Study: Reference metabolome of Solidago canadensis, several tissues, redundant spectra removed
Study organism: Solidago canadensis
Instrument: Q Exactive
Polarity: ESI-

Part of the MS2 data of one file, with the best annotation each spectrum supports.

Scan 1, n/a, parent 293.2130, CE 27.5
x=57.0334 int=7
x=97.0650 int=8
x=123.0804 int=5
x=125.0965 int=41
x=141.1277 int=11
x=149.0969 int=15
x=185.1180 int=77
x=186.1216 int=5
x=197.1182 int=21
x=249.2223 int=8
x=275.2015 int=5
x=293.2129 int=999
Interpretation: The ion is C18H29O3-. (p = 1.00).
Annotated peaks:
  149.0969: C10H13O-
  185.1180: C10H17O3-
  197.1182: C11H17O3-
  249.2223: C17H29O-
  275.2015: C18H27O2-
  293.2129: C18H29O3- precursor

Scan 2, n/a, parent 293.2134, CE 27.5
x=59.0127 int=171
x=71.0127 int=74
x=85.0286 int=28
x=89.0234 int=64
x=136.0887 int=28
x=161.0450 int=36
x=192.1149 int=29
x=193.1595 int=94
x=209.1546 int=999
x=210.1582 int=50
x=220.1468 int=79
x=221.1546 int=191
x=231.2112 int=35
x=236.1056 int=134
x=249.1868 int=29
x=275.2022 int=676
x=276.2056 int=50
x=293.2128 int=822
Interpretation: The ion is C18H29O3-. (p = 1.00).
Annotated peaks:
  193.1595: C13H21O-
  209.1546: C13H21O2-
  221.1546: C14H21O2-
  275.2022: C18H27O2-
  293.2128: C18H29O3- precursor

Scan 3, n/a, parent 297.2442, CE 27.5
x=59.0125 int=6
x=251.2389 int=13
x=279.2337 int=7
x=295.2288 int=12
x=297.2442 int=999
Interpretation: The ion is C18H33O3-. Likely class: Fatty Acyls. (p = 1.00).
Annotated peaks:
  251.2389: C17H31O-
  279.2337: C18H31O2-
  297.2442: C18H33O3- precursor

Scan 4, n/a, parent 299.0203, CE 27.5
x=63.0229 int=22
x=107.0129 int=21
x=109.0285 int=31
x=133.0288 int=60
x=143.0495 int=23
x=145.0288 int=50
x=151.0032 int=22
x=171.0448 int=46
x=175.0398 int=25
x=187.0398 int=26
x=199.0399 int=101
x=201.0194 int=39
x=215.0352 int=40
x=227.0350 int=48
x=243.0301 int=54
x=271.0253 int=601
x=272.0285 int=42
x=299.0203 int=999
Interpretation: Likely formula C15H8O7 ([M-H]-, ion C15H7O7-). Likely class: Isoflavonoids. (p = 0.99).
Ranked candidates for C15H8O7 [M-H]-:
  0.12 O=c1c2c(O)cc(O)cc2oc2oc3cc(O)c(O)cc3c12 (in silico)
  0.05 Demethylwedelolactone, O=c1oc2cc(O)cc(O)c2c2oc3cc(O)c(O)cc3c12
  0.04 Isodemethylwedelolactone, O=c1oc2c(O)cc(O)cc2c2oc3cc(O)c(O)cc3c12
  0.79 not listed
Annotated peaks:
  199.0399: C12H7O3-
  215.0352: C12H7O4-
  227.0350: C13H7O4-
  243.0301: C13H7O5-
  299.0203: C15H7O7- precursor

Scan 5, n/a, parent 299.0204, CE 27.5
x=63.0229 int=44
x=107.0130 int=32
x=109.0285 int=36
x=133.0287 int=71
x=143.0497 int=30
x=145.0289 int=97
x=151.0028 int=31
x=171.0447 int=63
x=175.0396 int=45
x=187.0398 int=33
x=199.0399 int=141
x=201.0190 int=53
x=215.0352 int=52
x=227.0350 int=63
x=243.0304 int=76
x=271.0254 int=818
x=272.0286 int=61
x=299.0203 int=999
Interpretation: Likely formula C15H8O7 ([M-H]-, ion C15H7O7-). (p = 0.99).
Ranked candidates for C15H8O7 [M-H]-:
  0.12 O=c1c2c(O)cc(O)cc2oc2oc3cc(O)c(O)cc3c12 (in silico)
  0.05 Demethylwedelolactone, O=c1oc2cc(O)cc(O)c2c2oc3cc(O)c(O)cc3c12
  0.04 Isodemethylwedelolactone, O=c1oc2c(O)cc(O)cc2c2oc3cc(O)c(O)cc3c12
  0.79 not listed
Annotated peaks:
  199.0399: C12H7O3-
  215.0352: C12H7O4-
  227.0350: C13H7O4-
  243.0304: C13H7O5-
  299.0203: C15H7O7- precursor

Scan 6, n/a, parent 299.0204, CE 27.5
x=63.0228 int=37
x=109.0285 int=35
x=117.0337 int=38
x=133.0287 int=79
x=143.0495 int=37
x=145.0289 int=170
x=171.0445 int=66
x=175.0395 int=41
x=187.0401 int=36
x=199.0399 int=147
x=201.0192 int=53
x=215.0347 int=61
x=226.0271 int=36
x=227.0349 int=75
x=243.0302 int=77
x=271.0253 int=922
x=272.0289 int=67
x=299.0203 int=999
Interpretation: Likely formula C15H8O7 ([M-H]-, ion C15H7O7-). (p = 0.99).
Ranked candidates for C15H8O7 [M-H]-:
  0.12 O=c1c2c(O)cc(O)cc2oc2oc3cc(O)c(O)cc3c12 (in silico)
  0.05 Demethylwedelolactone, O=c1oc2cc(O)cc(O)c2c2oc3cc(O)c(O)cc3c12
  0.04 Isodemethylwedelolactone, O=c1oc2c(O)cc(O)cc2c2oc3cc(O)c(O)cc3c12
  0.79 not listed
Annotated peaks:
  199.0399: C12H7O3-
  215.0347: C12H7O4-
  227.0349: C13H7O4-
  243.0302: C13H7O5-
  299.0203: C15H7O7- precursor

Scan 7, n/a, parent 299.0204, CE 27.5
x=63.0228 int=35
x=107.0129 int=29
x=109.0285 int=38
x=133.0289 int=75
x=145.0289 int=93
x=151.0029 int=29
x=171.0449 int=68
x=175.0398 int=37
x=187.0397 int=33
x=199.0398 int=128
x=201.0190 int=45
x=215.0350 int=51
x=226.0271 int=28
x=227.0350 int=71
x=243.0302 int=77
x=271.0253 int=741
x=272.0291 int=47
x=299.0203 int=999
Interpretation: Likely formula C15H8O7 ([M-H]-, ion C15H7O7-). Likely class: Isoflavonoids. (p = 0.99).
Ranked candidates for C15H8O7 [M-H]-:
  0.12 O=c1c2c(O)cc(O)cc2oc2oc3cc(O)c(O)cc3c12 (in silico)
  0.05 Demethylwedelolactone, O=c1oc2cc(O)cc(O)c2c2oc3cc(O)c(O)cc3c12
  0.04 Isodemethylwedelolactone, O=c1oc2c(O)cc(O)cc2c2oc3cc(O)c(O)cc3c12
  0.79 not listed
Annotated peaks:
  199.0398: C12H7O3-
  215.0350: C12H7O4-
  227.0350: C13H7O4-
  243.0302: C13H7O5-
  299.0203: C15H7O7- precursor

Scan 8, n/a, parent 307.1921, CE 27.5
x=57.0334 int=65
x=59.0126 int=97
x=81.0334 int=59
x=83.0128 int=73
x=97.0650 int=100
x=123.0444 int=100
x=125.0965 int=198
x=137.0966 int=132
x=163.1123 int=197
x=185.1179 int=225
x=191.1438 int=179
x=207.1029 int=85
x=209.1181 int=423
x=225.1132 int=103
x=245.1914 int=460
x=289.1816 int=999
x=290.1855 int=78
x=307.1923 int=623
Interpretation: The ion is C18H27O4-. (p = 1.00).
Annotated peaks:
  123.0444: C7H7O2-
  125.0965: C8H13O-
  137.0966: C9H13O-
  163.1123: C11H15O-
  185.1179: C10H17O3-
  191.1438: C13H19O-
  207.1029: C12H15O3-
  209.1181: C12H17O3-
  225.1132: C12H17O4-
  245.1914: C17H25O-
  289.1816: C18H25O3-
  307.1923: C18H27O4- precursor

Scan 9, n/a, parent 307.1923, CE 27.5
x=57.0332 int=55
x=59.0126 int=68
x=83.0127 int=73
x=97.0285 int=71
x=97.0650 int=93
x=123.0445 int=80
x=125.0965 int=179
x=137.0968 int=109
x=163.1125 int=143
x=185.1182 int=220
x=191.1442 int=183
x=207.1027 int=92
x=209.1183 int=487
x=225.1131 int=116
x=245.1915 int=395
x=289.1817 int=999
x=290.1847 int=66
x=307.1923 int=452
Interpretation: The ion is C18H27O4-. (p = 1.00).
Annotated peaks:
  123.0445: C7H7O2-
  125.0965: C8H13O-
  137.0968: C9H13O-
  163.1125: C11H15O-
  185.1182: C10H17O3-
  191.1442: C13H19O-
  207.1027: C12H15O3-
  209.1183: C12H17O3-
  225.1131: C12H17O4-
  245.1915: C17H25O-
  289.1817: C18H25O3-
  307.1923: C18H27O4- precursor

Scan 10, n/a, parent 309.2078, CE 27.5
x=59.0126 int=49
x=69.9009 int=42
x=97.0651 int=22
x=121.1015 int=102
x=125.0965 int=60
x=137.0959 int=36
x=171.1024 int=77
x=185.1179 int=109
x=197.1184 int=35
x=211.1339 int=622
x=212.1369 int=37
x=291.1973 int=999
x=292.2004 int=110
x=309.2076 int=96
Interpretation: The ion is C18H29O4-. (p = 1.00).
Annotated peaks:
  125.0965: C8H13O-
  171.1024: C9H15O3-
  185.1179: C10H17O3-
  211.1339: C12H19O3-
  291.1973: C18H27O3-
  309.2076: C18H29O4- precursor

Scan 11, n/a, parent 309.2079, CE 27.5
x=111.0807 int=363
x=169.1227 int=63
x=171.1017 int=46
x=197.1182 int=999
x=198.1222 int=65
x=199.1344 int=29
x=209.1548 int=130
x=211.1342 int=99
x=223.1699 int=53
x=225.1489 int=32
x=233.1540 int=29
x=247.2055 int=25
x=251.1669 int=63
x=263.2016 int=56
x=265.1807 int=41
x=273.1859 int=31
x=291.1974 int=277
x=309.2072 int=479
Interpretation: The ion is C18H29O4-. (p = 1.00).
Annotated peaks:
  197.1182: C11H17O3-
  209.1548: C13H21O2-
  211.1342: C12H19O3-
  223.1699: C14H23O2-
  263.2016: C17H27O2-
  265.1807: C16H25O3-
  291.1974: C18H27O3-
  309.2072: C18H29O4- precursor

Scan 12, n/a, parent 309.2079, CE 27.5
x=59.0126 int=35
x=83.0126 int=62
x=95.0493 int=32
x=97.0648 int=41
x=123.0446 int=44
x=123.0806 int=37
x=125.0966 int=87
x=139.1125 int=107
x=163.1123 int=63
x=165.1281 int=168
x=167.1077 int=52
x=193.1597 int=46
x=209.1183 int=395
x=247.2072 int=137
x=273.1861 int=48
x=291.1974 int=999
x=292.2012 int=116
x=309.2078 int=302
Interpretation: The ion is C18H29O4-. Likely class: Fatty Acyls. (p = 1.00).
Annotated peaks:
  123.0446: C7H7O2-
  125.0966: C8H13O-
  139.1125: C9H15O-
  163.1123: C11H15O-
  165.1281: C11H17O-
  167.1077: C10H15O2-
  193.1597: C13H21O-
  209.1183: C12H17O3-
  247.2072: C17H27O-
  273.1861: C18H25O2-
  291.1974: C18H27O3-
  309.2078: C18H29O4- precursor

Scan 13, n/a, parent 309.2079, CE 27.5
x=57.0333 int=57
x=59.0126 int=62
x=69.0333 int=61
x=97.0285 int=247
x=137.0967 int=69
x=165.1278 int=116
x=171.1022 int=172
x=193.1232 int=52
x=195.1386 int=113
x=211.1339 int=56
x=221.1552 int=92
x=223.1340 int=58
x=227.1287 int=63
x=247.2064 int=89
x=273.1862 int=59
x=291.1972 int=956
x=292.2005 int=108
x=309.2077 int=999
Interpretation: The ion is C18H29O4-. (p = 1.00).
Annotated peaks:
  137.0967: C9H13O-
  171.1022: C9H15O3-
  193.1232: C12H17O2-
  195.1386: C12H19O2-
  211.1339: C12H19O3-
  221.1552: C14H21O2-
  223.1340: C13H19O3-
  227.1287: C12H19O4-
  247.2064: C17H27O-
  273.1862: C18H25O2-
  291.1972: C18H27O3-
  309.2077: C18H29O4- precursor

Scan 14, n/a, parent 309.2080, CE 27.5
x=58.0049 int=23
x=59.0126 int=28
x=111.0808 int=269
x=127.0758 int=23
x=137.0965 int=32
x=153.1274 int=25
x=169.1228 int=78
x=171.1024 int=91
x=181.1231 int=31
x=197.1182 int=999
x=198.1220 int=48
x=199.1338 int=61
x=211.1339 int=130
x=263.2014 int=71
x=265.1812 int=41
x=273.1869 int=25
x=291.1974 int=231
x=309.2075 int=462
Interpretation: The ion is C18H29O4-. (p = 1.00).
Annotated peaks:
  169.1228: C10H17O2-
  171.1024: C9H15O3-
  197.1182: C11H17O3-
  199.1338: C11H19O3-
  211.1339: C12H19O3-
  263.2014: C17H27O2-
  265.1812: C16H25O3-
  291.1974: C18H27O3-
  309.2075: C18H29O4- precursor

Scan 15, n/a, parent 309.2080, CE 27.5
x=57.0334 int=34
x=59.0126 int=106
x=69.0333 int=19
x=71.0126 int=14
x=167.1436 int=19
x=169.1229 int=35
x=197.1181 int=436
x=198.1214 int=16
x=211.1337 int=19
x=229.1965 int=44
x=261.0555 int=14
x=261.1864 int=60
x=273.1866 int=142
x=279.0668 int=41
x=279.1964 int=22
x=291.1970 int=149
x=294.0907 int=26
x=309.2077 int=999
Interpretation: The ion is C18H29O4-. (p = 1.00).
Annotated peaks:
  167.1436: C11H19O-
  169.1229: C10H17O2-
  197.1181: C11H17O3-
  211.1337: C12H19O3-
  229.1965: C17H25-
  261.1864: C17H25O2-
  273.1866: C18H25O2-
  279.1964: C17H27O3-
  291.1970: C18H27O3-
  309.2077: C18H29O4- precursor

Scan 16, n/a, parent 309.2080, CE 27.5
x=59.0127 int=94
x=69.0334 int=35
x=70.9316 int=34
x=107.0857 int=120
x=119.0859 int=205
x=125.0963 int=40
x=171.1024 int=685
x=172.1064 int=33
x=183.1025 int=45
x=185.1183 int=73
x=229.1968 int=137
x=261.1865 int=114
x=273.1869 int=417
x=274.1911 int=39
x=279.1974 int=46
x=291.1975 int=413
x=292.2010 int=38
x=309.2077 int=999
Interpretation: The ion is C18H29O4-. (p = 1.00).
Annotated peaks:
  171.1024: C9H15O3-
  183.1025: C10H15O3-
  185.1183: C10H17O3-
  229.1968: C17H25-
  261.1865: C17H25O2-
  273.1869: C18H25O2-
  279.1974: C17H27O3-
  291.1975: C18H27O3-
  309.2077: C18H29O4- precursor

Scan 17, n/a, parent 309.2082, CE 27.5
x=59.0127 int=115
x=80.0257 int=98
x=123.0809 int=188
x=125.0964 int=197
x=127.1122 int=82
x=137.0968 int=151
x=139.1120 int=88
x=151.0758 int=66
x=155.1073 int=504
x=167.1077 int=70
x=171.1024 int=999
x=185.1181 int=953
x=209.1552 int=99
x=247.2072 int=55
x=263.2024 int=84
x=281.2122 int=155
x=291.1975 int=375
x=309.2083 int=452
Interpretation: The ion is C18H29O4-. (p = 1.00).
Annotated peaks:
  123.0809: C8H11O-
  127.1122: C8H15O-
  137.0968: C9H13O-
  155.1073: C9H15O2-
  167.1077: C10H15O2-
  171.1024: C9H15O3-
  185.1181: C10H17O3-
  209.1552: C13H21O2-
  247.2072: C17H27O-
  263.2024: C17H27O2-
  281.2122: C17H29O3-
  291.1975: C18H27O3-
  309.2083: C18H29O4- precursor

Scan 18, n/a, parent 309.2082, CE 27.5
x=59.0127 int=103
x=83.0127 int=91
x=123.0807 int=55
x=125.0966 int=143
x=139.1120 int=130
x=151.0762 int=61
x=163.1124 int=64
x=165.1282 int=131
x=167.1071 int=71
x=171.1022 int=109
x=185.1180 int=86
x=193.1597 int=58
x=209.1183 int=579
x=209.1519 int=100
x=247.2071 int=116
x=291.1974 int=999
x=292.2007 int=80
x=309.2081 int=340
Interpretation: The ion is C18H29O4-. Likely class: Fatty Acyls. (p = 1.00).
Annotated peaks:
  125.0966: C8H13O-
  151.0762: C9H11O2-
  163.1124: C11H15O-
  165.1282: C11H17O-
  171.1022: C9H15O3-
  185.1180: C10H17O3-
  193.1597: C13H21O-
  209.1183: C12H17O3-
  247.2071: C17H27O-
  291.1974: C18H27O3-
  309.2081: C18H29O4- precursor

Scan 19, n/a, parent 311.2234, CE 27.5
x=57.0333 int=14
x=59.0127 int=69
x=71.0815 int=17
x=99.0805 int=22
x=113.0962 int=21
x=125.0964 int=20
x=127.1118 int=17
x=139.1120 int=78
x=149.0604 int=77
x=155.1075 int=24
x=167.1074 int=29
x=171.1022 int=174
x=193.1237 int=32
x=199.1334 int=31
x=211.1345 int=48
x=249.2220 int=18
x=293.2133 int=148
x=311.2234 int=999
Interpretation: The ion is C18H31O4-. (p = 1.00).
Annotated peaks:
  149.0604: C9H9O2-
  155.1075: C9H15O2-
  167.1074: C10H15O2-
  171.1022: C9H15O3-
  193.1237: C12H17O2-
  211.1345: C12H19O3-
  293.2133: C18H29O3-
  311.2234: C18H31O4- precursor

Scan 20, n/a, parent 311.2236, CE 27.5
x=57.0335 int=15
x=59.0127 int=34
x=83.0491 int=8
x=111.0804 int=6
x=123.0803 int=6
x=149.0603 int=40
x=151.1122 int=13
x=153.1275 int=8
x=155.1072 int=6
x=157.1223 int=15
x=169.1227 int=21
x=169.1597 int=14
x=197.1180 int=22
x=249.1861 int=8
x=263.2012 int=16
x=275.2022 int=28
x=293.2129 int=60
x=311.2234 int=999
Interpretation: The ion is C18H31O4-. (p = 0.97).
Annotated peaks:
  149.0603: C9H9O2-
  151.1122: C10H15O-
  155.1072: C9H15O2-
  169.1597: C11H21O-
  197.1180: C11H17O3-
  249.1861: C16H25O2-
  275.2022: C18H27O2-
  293.2129: C18H29O3-
  311.2234: C18H31O4- precursor

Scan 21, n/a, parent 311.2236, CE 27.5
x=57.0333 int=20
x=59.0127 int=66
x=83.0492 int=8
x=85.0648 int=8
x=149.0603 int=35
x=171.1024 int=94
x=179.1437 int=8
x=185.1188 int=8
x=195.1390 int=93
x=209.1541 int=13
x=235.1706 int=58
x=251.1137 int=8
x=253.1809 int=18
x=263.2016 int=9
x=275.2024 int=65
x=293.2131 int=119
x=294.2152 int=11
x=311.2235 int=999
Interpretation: The ion is C18H31O4-. (p = 0.99).
Annotated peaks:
  149.0603: C9H9O2-
  171.1024: C9H15O3-
  179.1437: C12H19O-
  185.1188: C10H17O3-
  195.1390: C12H19O2-
  235.1706: C15H23O2-
  253.1809: C15H25O3-
  263.2016: C17H27O2-
  275.2024: C18H27O2-
  293.2131: C18H29O3-
  311.2235: C18H31O4- precursor

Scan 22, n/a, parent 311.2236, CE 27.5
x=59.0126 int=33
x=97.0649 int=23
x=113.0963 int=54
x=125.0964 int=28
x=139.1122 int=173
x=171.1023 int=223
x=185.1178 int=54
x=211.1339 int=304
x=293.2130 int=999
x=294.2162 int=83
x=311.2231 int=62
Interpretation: The ion is C18H31O4-. (p = 1.00).
Annotated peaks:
  139.1122: C9H15O-
  171.1023: C9H15O3-
  185.1178: C10H17O3-
  211.1339: C12H19O3-
  293.2130: C18H29O3-
  311.2231: C18H31O4- precursor

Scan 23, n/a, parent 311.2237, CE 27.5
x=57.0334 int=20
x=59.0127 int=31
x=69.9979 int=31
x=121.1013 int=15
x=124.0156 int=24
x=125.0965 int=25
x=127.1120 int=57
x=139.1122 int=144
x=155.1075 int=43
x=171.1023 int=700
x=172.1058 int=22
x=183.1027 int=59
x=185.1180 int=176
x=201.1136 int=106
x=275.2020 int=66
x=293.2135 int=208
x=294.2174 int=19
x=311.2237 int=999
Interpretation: The ion is C18H31O4-. (p = 1.00).
Annotated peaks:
  139.1122: C9H15O-
  155.1075: C9H15O2-
  171.1023: C9H15O3-
  183.1027: C10H15O3-
  185.1180: C10H17O3-
  201.1136: C10H17O4-
  275.2020: C18H27O2-
  293.2135: C18H29O3-
  311.2237: C18H31O4- precursor

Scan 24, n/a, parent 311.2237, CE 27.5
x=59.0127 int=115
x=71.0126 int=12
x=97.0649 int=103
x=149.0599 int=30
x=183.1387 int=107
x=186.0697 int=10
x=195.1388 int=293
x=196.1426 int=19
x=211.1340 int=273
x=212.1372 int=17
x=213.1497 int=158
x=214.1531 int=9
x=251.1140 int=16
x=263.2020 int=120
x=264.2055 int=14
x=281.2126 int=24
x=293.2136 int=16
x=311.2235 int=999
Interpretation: The ion is C18H31O4-. (p = 1.00).
Annotated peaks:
  183.1387: C11H19O2-
  195.1388: C12H19O2-
  211.1340: C12H19O3-
  213.1497: C12H21O3-
  263.2020: C17H27O2-
  281.2126: C17H29O3-
  293.2136: C18H29O3-
  311.2235: C18H31O4- precursor

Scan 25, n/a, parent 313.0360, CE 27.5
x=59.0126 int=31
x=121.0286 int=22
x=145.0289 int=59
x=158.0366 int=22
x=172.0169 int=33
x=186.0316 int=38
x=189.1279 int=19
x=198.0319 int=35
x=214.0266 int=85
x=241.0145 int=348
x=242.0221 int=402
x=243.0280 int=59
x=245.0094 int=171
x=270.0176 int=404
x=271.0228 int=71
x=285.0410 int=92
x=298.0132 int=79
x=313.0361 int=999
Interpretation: Likely formula C16H10O7 ([M-H]-, ion C16H9O7-). (p = 0.99).
Annotated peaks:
  145.0289: C9H5O2-
  285.0410: C15H9O6-
  313.0361: C16H9O7- precursor

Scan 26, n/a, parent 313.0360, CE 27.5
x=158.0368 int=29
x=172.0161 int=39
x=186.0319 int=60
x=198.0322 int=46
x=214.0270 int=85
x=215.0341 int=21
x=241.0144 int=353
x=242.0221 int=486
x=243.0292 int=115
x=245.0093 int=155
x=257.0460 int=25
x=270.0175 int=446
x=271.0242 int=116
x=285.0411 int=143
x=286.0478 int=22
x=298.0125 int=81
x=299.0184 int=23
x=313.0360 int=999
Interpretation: Likely formula C16H10O7 ([M-H]-, ion C16H9O7-). (p = 0.99).
Annotated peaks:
  186.0319: C11H6O3-•
  257.0460: C14H9O5-
  285.0411: C15H9O6-
  313.0360: C16H9O7- precursor

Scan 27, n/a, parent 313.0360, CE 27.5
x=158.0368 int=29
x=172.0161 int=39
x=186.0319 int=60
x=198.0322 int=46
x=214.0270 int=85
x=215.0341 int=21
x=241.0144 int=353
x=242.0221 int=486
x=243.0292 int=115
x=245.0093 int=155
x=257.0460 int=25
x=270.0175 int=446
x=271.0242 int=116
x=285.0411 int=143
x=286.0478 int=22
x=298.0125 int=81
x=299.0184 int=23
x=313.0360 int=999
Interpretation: Likely formula C16H10O7 ([M-H]-, ion C16H9O7-). (p = 0.99).
Annotated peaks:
  186.0319: C11H6O3-•
  257.0460: C14H9O5-
  285.0411: C15H9O6-
  313.0360: C16H9O7- precursor

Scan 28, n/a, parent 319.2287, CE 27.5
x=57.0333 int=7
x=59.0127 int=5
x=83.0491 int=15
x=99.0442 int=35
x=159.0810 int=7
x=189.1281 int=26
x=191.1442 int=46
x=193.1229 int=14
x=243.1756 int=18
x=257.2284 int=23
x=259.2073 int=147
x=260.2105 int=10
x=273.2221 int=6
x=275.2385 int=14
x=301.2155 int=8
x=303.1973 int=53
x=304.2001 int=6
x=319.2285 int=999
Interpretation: The ion is C20H31O3-. (p = 0.99).
Annotated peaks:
  159.0810: C11H11O-
  189.1281: C13H17O-
  191.1442: C13H19O-
  243.1756: C17H23O-
  257.2284: C19H29-
  259.2073: C18H27O-
  273.2221: C19H29O-
  275.2385: C19H31O-
  303.1973: C19H27O3-
  319.2285: C20H31O3- precursor

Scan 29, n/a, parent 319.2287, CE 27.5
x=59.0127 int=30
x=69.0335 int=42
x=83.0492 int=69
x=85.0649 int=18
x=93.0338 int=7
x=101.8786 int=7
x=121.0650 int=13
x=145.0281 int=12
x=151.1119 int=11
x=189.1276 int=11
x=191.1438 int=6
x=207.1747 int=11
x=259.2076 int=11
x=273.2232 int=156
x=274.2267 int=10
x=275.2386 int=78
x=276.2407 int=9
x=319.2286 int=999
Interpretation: The ion is C20H31O3-. (p = 0.99).
Annotated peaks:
  93.0338: C6H5O-
  259.2076: C18H27O-
  273.2232: C19H29O-
  275.2386: C19H31O-
  319.2286: C20H31O3- precursor
